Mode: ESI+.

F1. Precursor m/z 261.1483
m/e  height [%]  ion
243.1379  100  C16H19O2+ (H2O lost)
261.1484  96  C16H21O3+ (precursor)
99.0441  44  C5H7O2+
215.1434  44  C15H19O+ (CH2O2 lost)
147.0805  40  C10H11O+
199.1118  29  C14H15O+ (C2H6O2 lost)
133.1012  21  C10H13+
201.1273  21  C14H17O+ (C2H4O2 lost)
225.1276  20  C16H17O+ (2 H2O lost)
244.1414  19
101.0598  19  C5H9O2+
135.0804  16  C9H11O+
119.0856  15  C9H11+
183.1169  15  C14H15+ (C2H6O3 lost)
161.0962  13  C11H13O+
159.0806  13  C11H11O+
173.1325  13  C13H17+ (C3H4O3 lost)
173.0964  12  C12H13O+ (C4H8O2 lost)
197.1325  12  C15H17+ (CH2O2 + H2O lost)
163.0756  11  C10H11O2+ (C6H10O lost)
216.1466  8
187.1116  8  C13H15O+ (C3H6O2 lost)
129.0546  7  C6H9O3+
55.0548  6  C4H7+
148.0865  6
155.0854  6  C12H11+
200.1157  5
187.1480  5  C14H19+ (C2H2O3 lost)
131.0856  5  C10H11+
71.0495  5  C4H7O+
83.0493  5  C5H7O+
186.1042  5
109.0648  4  C7H9O+
107.0856  4  C8H11+
159.1170  4  C12H15+
145.1014  4
What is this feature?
Composition C16H21O3+; not identified further. (p = 0.99). RT = 222 s

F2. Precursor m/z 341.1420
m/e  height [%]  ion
243.1379  100  C16H19O2+ (CH6O3S lost)
261.1483  100  C16H21O3+ (CH4O2S lost)
227.0738  29  C11H15O3S+
244.1413  20
262.1516  19
99.0441  13  C5H7O2+
341.1416  12  C17H25O5S+ (precursor)
199.1117  11  C14H15O+
215.1432  10  C15H19O+
148.0883  8
133.1012  5  C10H13+
147.0804  4
228.0772  4
225.1275  4
163.0754  3
201.1272  3
Best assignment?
Composition C17H25O5S+; not identified further. Another ion of the same compound would help confirm this. (p = 0.94). RT = 229 s

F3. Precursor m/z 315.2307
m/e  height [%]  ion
315.2313  100  C21H31O2+ (precursor)
297.2201  27  C21H29O+ (H2O lost)
147.1168  21  C11H15+
81.0701  20  C6H9+
107.0856  18  C8H11+
95.0856  16  C7H11+
145.1012  15  C11H13+
105.0699  14  C8H9+
109.1012  14  C8H13+
269.1895  14  C19H25O+ (C2H6O lost)
135.1168  13  C10H15+
279.2089  13  C21H27+ (2 H2O lost)
161.1326  12  C12H17+
119.0856  12  C9H11+
159.1169  12  C12H15+
93.0699  12  C7H9+
121.1011  12
133.1012  12  C10H13+
131.0857  11  C10H11+
157.1013  10  C12H13+
173.1324  10  C13H17+
298.2233  8
149.1325  8  C11H17+
171.1169  7  C13H15+
193.1224  7  C12H17O2+
255.2106  7  C19H27+ (C2H4O2 lost)
67.0546  7  C5H7+
251.1797  6  C19H23+ (C2H8O2 lost)
175.1482  6  C13H19+
143.0856  6  C11H11+
197.1323  6  C15H17+
187.1115  6  C13H15O+
199.1481  6  C15H19+
183.1169  6  C14H15+
175.1116  6  C12H15O+
185.1326  5  C14H17+
Which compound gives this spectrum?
Composition C21H31O2+; not identified further. (p = 1.00). RT = 225 s

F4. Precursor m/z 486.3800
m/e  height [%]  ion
397.3103  100  C27H41O2+ (H11NO4 lost)
415.3209  68  C27H43O3+ (H9NO3 lost)
379.2999  66
109.1013  52  C8H13+
433.3315  36  C27H45O4+ (2 H2O + NH3 lost)
398.3139  30
95.0857  25  C7H11+
107.0857  24  C8H11+
145.1013  24  C11H13+
81.0701  23  C6H9+
416.3243  22
121.1013  21
380.3029  20
159.1171  19  C12H15+
127.1119  18  C8H15O+
119.0856  15  C9H11+
133.1012  15  C10H13+
93.0700  15  C7H9+
147.1169  15  C11H15+
171.1169  14  C13H15+
173.1327  13  C13H17+
157.1013  13  C12H13+
414.3084  13
149.1325  13  C11H17+
135.1168  12  C10H15+
253.1947  12  C19H25+
229.1589  12  C16H21O+
269.1899  12
251.1799  12  C19H23+
225.1644  12  C17H21+
105.0700  12  C8H9+
161.1326  11  C12H17+
199.1484  11  C15H19+
361.1766  11
185.1325  10  C14H17+
180.1021  10  C10H14NO2+
What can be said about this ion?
Ion C27H52NO6+, likely [M+NH4]+ of C27H48O6; structure open. Likely class: Steroids and steroid derivatives. (p = 0.95). RT = 229 s

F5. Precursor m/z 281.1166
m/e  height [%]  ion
133.0648  100  C9H9O+
281.1169  25  C18H17O3+ (precursor)
263.1064  17  C18H15O2+ (H2O lost)
149.0598  11  C9H9O2+
134.0682  10
107.0492  6  C7H7O+
245.0958  6  C18H13O+ (2 H2O lost)
247.1324  4
264.1099  4
105.0701  3
135.0804  3
262.1523  3
136.0840  3
What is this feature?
Composition C18H17O3+; not identified further. Likely class: Furanoid lignans. (p = 0.98). RT = 221 s.
Possible structures for C18H18O4 [M+H-H2O]+ (probability): Enterolactone, O=C1OCC(Cc2cccc(O)c2)C1Cc1cccc(O)c1: 30% | something else: 70%

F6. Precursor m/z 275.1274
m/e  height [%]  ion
275.1277  100  C16H19O4+ (precursor)
133.0648  11  C9H9O+
179.0704  10  C10H11O3+ (C6H8O lost)
151.0755  9  C9H11O2+
162.0677  6  C10H10O2+•
257.1172  4  C16H17O3+ (H2O lost)
161.0598  4  C10H9O2+
95.0856  3  C7H11+
105.0700  2  C8H9+
121.1012  2
69.0703  2  C5H9+
95.0492  2  C6H7O+
97.0649  1  C6H9O+
149.0599  1  C9H9O2+
159.1169  1  C12H15+
134.0718  1  C9H10O+•
229.1229  1  C15H17O2+ (CH2O2 lost)
201.1273  1  C14H17O+ (C2H2O3 lost)
187.1118  1  C13H15O+ (C3H4O3 lost)
180.0740  1
81.0701  1  C6H9+
152.0788  1
107.0855  1  C8H11+
173.1326  1  C13H17+
229.1952  1
258.1208  1
163.0718  1
135.0808  1  C9H11O+
183.1171  1  C14H15+ (C2H4O4 lost)
109.1014  1  C8H13+
109.0650  1  C7H9O+
67.0546  1  C5H7+
131.0857  1  C10H11+
215.1064  1  C14H15O2+ (C2H4O2 lost)
79.0544  1  C6H7+
What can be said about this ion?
Composition C16H19O4+; not identified further. (p = 0.99). RT = 230 s

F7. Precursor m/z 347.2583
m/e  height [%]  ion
255.2107  100  C19H27+ (C3H8O3 lost)
329.2473  95  C22H33O2+ (H2O lost)
311.2361  78  C22H31O+ (2 H2O lost)
253.1950  49  C19H25+ (C3H10O3 lost)
161.1326  45  C12H17+
147.1168  40  C11H15+
121.1012  35
149.1326  32  C11H17+
273.2209  32  C19H29O+ (C3H6O2 lost)
175.1482  29  C13H19+
271.2055  27  C19H27O+ (C3H8O2 lost)
81.0701  25  C6H9+
107.0856  24  C8H11+
135.1168  24  C10H15+
217.1590  24  C15H21O+
330.2504  24
256.2139  23
283.2414  20  C21H31+ (CH2O2 + H2O lost)
312.2396  20
109.1012  18  C8H13+
159.1170  18  C12H15+
145.1012  18  C11H13+
293.2260  17  C22H29+ (3 H2O lost)
173.1324  16  C13H17+
133.1012  15  C10H13+
119.0855  15  C9H11+
95.0855  15  C7H11+
93.0700  13  C7H9+
201.1637  12  C15H21+
193.1225  12  C12H17O2+
254.1984  12
105.0699  11  C8H9+
85.0649  10  C5H9O+
187.1481  9  C14H19+
199.1481  9  C15H19+
241.1949  8  C18H25+
What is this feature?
Composition C22H35O3+; not identified further. Likely class: Steroids and steroid derivatives. (p = 1.00). RT = 233 s.
Possible structures (probability): CC1C(=O)OC2CC3C4CCC5CC(O)CCC5(C)C4CCC3(C)C21 as [M+H]+: 13% | Dinordeoxycholic acid, CC(C(=O)O)C1CCC2C3CCC4CC(O)CCC4(C)C3CC(O)C12C as [M+H-H2O]+: 6% | Bis-nor-chenodeoxycholic-acid, CC(C(=O)O)C1CCC2C3C(O)CC4CC(O)CCC4(C)C3CCC12C as [M+H-H2O]+: 4% | something else: 77%

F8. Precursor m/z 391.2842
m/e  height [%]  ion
355.2634  100  C24H35O2+ (2 H2O lost)
135.1168  36  C10H15+
337.2523  33  C24H33O+ (3 H2O lost)
81.0701  31  C6H9+
356.2667  31
161.1326  23  C12H17+
309.2570  23  C23H33+ (CH6O4 lost)
147.1169  19  C11H15+
373.2739  18  C24H37O3+ (H2O lost)
159.1169  17  C12H15+
319.2419  14  C24H31+ (H8O4 lost)
107.0855  14  C8H11+
273.1848  12  C18H25O2+
145.1013  12  C11H13+
95.0856  12  C7H11+
93.0699  12  C7H9+
105.0699  11  C8H9+
199.1481  11  C15H19+
133.1012  11  C10H13+
245.1536  11  C16H21O2+
213.1638  10  C16H21+
121.1012  10
338.2560  10
193.1224  9  C12H17O2+
149.1325  9  C11H17+
119.0855  9  C9H11+
227.1793  9  C17H23+
109.1012  9  C8H13+
209.1330  7  C16H17+
185.1323  7  C14H17+
173.1324  7  C13H17+
175.1482  7  C13H19+
327.2678  7  C23H35O+ (CH2O2 + H2O lost)
131.0855  6  C10H11+
227.1439  6
310.2600  5
Annotation?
Ion C24H39O4+, likely [M+H]+ of C24H38O4; structure open. Likely class: Steroids and steroid derivatives. (p = 0.79). RT = 226 s.
Possible structures for C24H38O4 [M+H]+ (probability): 3beta,6beta-Dihydroxychol-4-en-24-oic Acid, CC(CCC(=O)O)C1CCC2C3CC(O)C4=CC(O)CCC4(C)C3CCC12C: 6% | 3beta,7beta-Dihydroxychol-5-en-24-oic Acid, CC(CCC(=O)O)C1CCC2C3C(O)C=C4CC(O)CCC4(C)C3CCC12C: 6% | something else: 88%

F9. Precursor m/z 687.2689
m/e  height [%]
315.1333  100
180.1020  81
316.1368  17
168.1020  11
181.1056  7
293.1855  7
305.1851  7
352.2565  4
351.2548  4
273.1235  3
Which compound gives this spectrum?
Not annotated. RT = 224 s

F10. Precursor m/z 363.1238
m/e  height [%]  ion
363.1240  100  C17H24NaO5S+ (precursor)
283.1303  20  C16H20NaO3+ (CH4O2S lost)
261.1484  8  C16H21O3+
243.1380  5
284.1338  4
283.1678  3  C17H24NaO2+ (SO3 lost)
99.0441  2  C5H7O2+
262.1522  2
215.1432  1  C15H19O+
102.9825  1  CH4NaO2S+
133.1010  1  C10H13+
329.1754  1
244.1417  1
237.1639  1
165.0909  1
199.1114  1
What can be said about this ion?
Ion C17H24NaO5S+, likely [M+Na]+ of C17H24O5S; structure open. Another ion of the same compound would help confirm this. (p = 0.90). RT = 229 s

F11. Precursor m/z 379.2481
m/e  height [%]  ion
361.2357  100  C22H33O4+ (H2O lost)
379.2479  38  C22H35O5+ (precursor)
297.2208  27  C21H29O+ (CH6O4 lost)
325.2160  25  C22H29O2+ (3 H2O lost)
362.2390  25
343.2271  15  C22H31O3+ (2 H2O lost)
315.2314  11  C21H31O2+ (CH2O2 + H2O lost)
269.1897  11  C19H25O+
251.1795  10  C19H23+
162.0914  9
147.1168  8  C11H15+
121.1013  8
81.0701  8  C6H9+
157.1014  7  C12H13+
326.2195  7
107.0856  7  C8H11+
298.2242  7
95.0856  7  C7H11+
159.1170  7  C12H15+
135.1169  7  C10H15+
133.1013  6  C10H13+
279.2098  6  C21H27+
121.0649  6  C8H9O+
109.1013  6  C8H13+
145.1012  6  C11H13+
93.0699  5  C7H9+
307.2057  5  C22H27O+ (H8O4 lost)
241.1952  5  C18H25+
161.1326  5  C12H17+
105.0699  4  C8H9+
119.0855  4  C9H11+
131.0854  4  C10H11+
171.1167  4
287.1741  4
344.2306  4
175.1114  4
Annotation?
Composition C22H35O5+; not identified further. (p = 1.00). RT = 224 s

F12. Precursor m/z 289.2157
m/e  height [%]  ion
289.2155  100  C19H29O2+ (precursor)
229.1952  31  C17H25+ (C2H4O2 lost)
149.1326  26  C11H17+
95.0856  25  C7H11+
107.0855  22  C8H11+
97.0650  21  C6H9O+
133.1013  21  C10H13+
147.1169  20  C11H15+
121.1012  19
81.0701  19  C6H9+
271.2053  16  C19H27O+ (H2O lost)
135.1169  16  C10H15+
85.0650  15  C5H9O+
161.1326  14  C12H17+
193.1224  14  C12H17O2+ (C7H12 lost)
187.1484  14  C14H19+
93.0701  14  C7H9+
97.1012  14  C7H13+
119.0857  12  C9H11+
181.1223  12  C11H17O2+
109.1015  12  C8H13+
159.1168  11  C12H15+
105.0699  10  C8H9+
173.1327  10  C13H17+
145.1010  9  C11H13+
270.1173  9
253.1962  8  C19H25+ (2 H2O lost)
261.1482  8
179.1062  7  C11H15O2+
227.1795  6  C17H23+ (C2H6O2 lost)
175.1483  6  C13H19+
67.0546  6  C5H7+
205.1586  6  C14H21O+ (C5H8O lost)
69.0702  6  C5H9+
123.1167  6  C9H15+
131.0853  5  C10H11+
Which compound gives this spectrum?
Composition C19H29O2+; not identified further. (p = 1.00). RT = 221 s

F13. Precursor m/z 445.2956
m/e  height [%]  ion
427.2833  100  C27H39O4+ (H2O lost)
275.1636  93  C17H23O3+
173.0962  87  C12H13O+
391.2659  81  C27H35O2+ (3 H2O lost)
409.2722  79  C27H37O3+ (2 H2O lost)
95.0856  72  C7H11+
107.0855  72  C8H11+
109.1012  62  C8H13+
121.1011  58
81.0701  57  C6H9+
191.1066  54  C12H15O2+
119.0856  53  C9H11+
157.1011  52  C12H13+
159.1171  51  C12H15+
133.1010  50  C10H13+
145.1013  49  C11H13+
93.0698  48  C7H9+
257.1533  44  C17H21O2+
147.1169  44  C11H15+
445.3022  41
105.0700  39  C8H9+
197.1324  38  C15H17+
171.1170  38  C13H15+
267.1735  37  C19H23O+
211.1483  36  C16H19+
428.2829  33
183.1168  32  C14H15+
373.2596  31
185.1326  31  C14H17+
135.1167  30  C10H15+
209.1326  28  C16H17+
279.2105  28  C21H27+
131.0857  28  C10H11+
410.2726  28
175.1122  28  C12H15O+
69.0702  28  C5H9+
What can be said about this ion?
Best ion formula, uncertain: C27H41O5+. (p = 0.69). RT = 228 s

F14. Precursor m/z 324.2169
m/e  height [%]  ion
261.1486  100  C16H21O3+ (C2H9NO lost)
151.0759  54  C9H11O2+
289.1786  49  C18H25O3+ (H2O + NH3 lost)
99.0441  47  C5H7O2+
93.0699  47  C7H9+
261.1845  42  C17H25O2+ (CH5NO2 lost)
191.1068  41  C12H15O2+
81.0701  41  C6H9+
121.1013  40
107.0855  40  C8H11+
243.1746  39  C17H23O+ (CH7NO3 lost)
145.1013  39  C11H13+
173.1329  34  C13H17+
324.2189  31  C18H30NO4+ (precursor)
133.1012  31  C10H13+
95.0856  31  C7H11+
119.0856  30  C9H11+
175.0751  30  C11H11O2+
131.0854  30  C10H11+
99.0806  29  C6H11O+
101.0236  28  C4H5O3+
105.0699  28  C8H9+
135.0807  28  C9H11O+
109.1013  27  C8H13+
123.0555  27
147.1167  27  C11H15+
135.1169  27  C10H15+
305.1742  25
164.0711  25  C9H10NO2+
307.1921  24  C18H27O4+ (NH3 lost)
157.1012  23  C12H13+
159.1165  23  C12H15+
83.0858  23  C6H11+
91.0543  22  C7H7+
259.1694  22  C17H23O2+ (CH7NO2 lost)
215.1800  22  C16H23+
What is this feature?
Composition C18H30NO4+; not identified further. (p = 0.99). RT = 223 s

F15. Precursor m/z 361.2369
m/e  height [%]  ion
361.2375  100  C22H33O4+ (precursor)
269.1898  42  C19H25O+ (C3H8O3 lost)
297.2206  31  C21H29O+ (CH2O2 + H2O lost)
325.2160  22  C22H29O2+ (2 H2O lost)
343.2271  18  C22H31O3+ (H2O lost)
147.1169  14  C11H15+
121.1012  14
251.1794  11  C19H23+
175.1119  10  C12H15O+
107.0856  10  C8H11+
133.1012  10  C10H13+
145.1012  10  C11H13+
270.1932  10
159.1169  9  C12H15+
315.2316  9  C21H31O2+ (CH2O2 lost)
157.1013  9  C12H13+
95.0856  8  C7H11+
135.1168  8  C10H15+
298.2244  8
279.2101  7  C21H27+ (CH6O4 lost)
119.0856  7  C9H11+
161.1327  6  C12H17+
326.2195  6
241.1951  6  C18H25+
105.0699  6  C8H9+
189.1275  6  C13H17O+
81.0701  6  C6H9+
307.2048  6  C22H27O+ (3 H2O lost)
93.0699  6  C7H9+
267.1743  5  C19H23O+ (C3H10O3 lost)
109.1013  5  C8H13+
239.1797  5  C18H23+
344.2304  5
171.1167  5  C13H15+
167.1068  5  C10H15O2+
237.1640  5
What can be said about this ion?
Composition C22H33O4+; not identified further. Likely class: Steroids and steroid derivatives. (p = 1.00). RT = 223 s

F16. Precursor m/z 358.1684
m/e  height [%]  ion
261.1483  100  C16H21O3+ (CH7NO2S lost)
243.1379  69  C16H19O2+
341.1421  29  C17H25O5S+ (NH3 lost)
227.0738  21  C11H15O3S+
262.1517  18
244.1413  13
323.1309  8  C17H23O4S+ (H2O + NH3 lost)
99.0441  8  C5H7O2+
342.1451  7
215.1433  5  C15H19O+
199.1116  4  C14H15O+
Identity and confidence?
Ion C17H28NO5S+, likely [M+NH4]+ of C17H24O5S; structure open. (p = 0.97). RT = 229 s

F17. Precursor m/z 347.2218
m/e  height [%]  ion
85.0649  100  C5H9O+
347.2220  95  C21H31O4+ (precursor)
311.1998  84  C21H27O2+ (2 H2O lost)
283.2050  76  C20H27O+ (CH2O2 + H2O lost)
145.1012  58  C11H13+
329.2109  52  C21H29O3+ (H2O lost)
287.2000  50  C19H27O2+ (C2H4O2 lost)
269.1895  44  C19H25O+ (C2H6O3 lost)
265.1947  40  C20H25+ (CH6O4 lost)
133.1012  32  C10H13+
95.0855  31  C7H11+
159.1169  29  C12H15+
147.1167  28  C11H15+
107.0855  27  C8H11+
209.1324  26
131.0855  23  C10H11+
171.1169  22  C13H15+
143.0855  22  C11H11+
119.0856  21  C9H11+
241.1948  21  C18H25+
121.1011  21
293.1891  21  C21H25O+ (3 H2O lost)
312.2031  19
185.1323  19  C14H17+
225.1638  19  C17H21+
183.1168  19  C14H15+
109.1012  18  C8H13+
284.2082  18
93.0699  18  C7H9+
285.1842  18  C19H25O2+ (C2H6O2 lost)
81.0701  18  C6H9+
195.1168  17
301.2157  17  C20H29O2+ (CH2O2 lost)
105.0699  17  C8H9+
239.1792  16  C18H23+
191.1066  16  C12H15O2+
What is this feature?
Composition C21H31O4+; not identified further. (p = 1.00). RT = 225 s

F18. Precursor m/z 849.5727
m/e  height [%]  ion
371.2582  100  C24H35O3+
353.2477  83  C24H33O2+
389.2687  59  C24H37O4+
335.2365  23  C24H31O+
372.2614  21
354.2510  18
390.2722  13
317.2260  7  C24H29+
211.1480  7  C16H19+
407.2795  6  C24H39O5+
311.2003  6  C21H27O2+
229.1588  6  C16H21O+
159.1171  5  C12H15+
157.1012  5  C12H13+
336.2401  5
95.0856  4  C7H11+
145.1010  4
225.1641  3
245.1533  3
343.2638  3
147.1168  3
247.1690  3
What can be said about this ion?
Composition C48H81O12+; not identified further. Likely class: Steroids and steroid derivatives. (p = 1.00). RT = 222 s.
Possible structures for C24H40O6 [2M+H]+ (probability): CC(CCC(=O)O)C1CCC2C3C(O)C(O)C4CC(O)CCC4(C)C3CC(O)C12C: 30% | 1beta-Hydroxycholic acid, CC(CCC(=O)O)C1CCC2C3C(O)CC4CC(O)CC(O)C4(C)C3CC(O)C12C: 7% | 2b-Hydroxycholate, CC(CCC(=O)O)C1CCC2C3C(O)CC4CC(O)C(O)CC4(C)C3CC(O)C12C: 6% | CC(CCC(=O)O)C1CCC2C3C(O)CC4(O)CC(O)CCC4(C)C3CC(O)C12C: 4% | something else: 53%

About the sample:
Organism: Rattus norvegicus
Mass spectrometer: Q Exactive
Preparation in this study: Fecal pellets (50 mg) extracted with 50% MeOH, bead homogenized, lyophilized, resuspended in 50% MeOH; Vanquish UHPLC Kinetex C18, Q Exactive, positive mode, MS/MS.
This injection: material: feces
Title: ONR RatStudy
